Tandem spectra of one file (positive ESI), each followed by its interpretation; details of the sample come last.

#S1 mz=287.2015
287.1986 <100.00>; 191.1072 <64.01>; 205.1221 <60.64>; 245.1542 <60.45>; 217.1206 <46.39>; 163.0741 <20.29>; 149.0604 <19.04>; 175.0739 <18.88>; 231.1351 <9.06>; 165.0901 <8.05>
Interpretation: Ion formula C19H27O2+; adduct and structure open. Likely class: Prenol lipids. May be an in-source fragment. Confidence 0.99. Observed at 358 s.
Annotated peaks: 149.0604: C9H9O2+ | 163.0741: C10H11O2+ | 165.0901: C10H13O2+ | 175.0739: C11H11O2+ | 191.1072: C12H15O2+ loss of C7H12 | 205.1221: C13H17O2+ loss of C6H10 | 217.1206: C14H17O2+ loss of C5H10 | 245.1542: C16H21O2+ loss of C3H6 | 287.1986: C19H27O2+ (precursor)

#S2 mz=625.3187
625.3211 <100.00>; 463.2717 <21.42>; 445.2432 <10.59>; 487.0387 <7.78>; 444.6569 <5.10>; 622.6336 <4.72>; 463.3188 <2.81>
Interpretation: Unknown. Observed at 327 s.

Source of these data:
Species: Rosmarinus officinalis
MS platform: Maxis II qTOF
Method: Maxis II qTOF
Setting: plant zone 4
Material: leaf
Data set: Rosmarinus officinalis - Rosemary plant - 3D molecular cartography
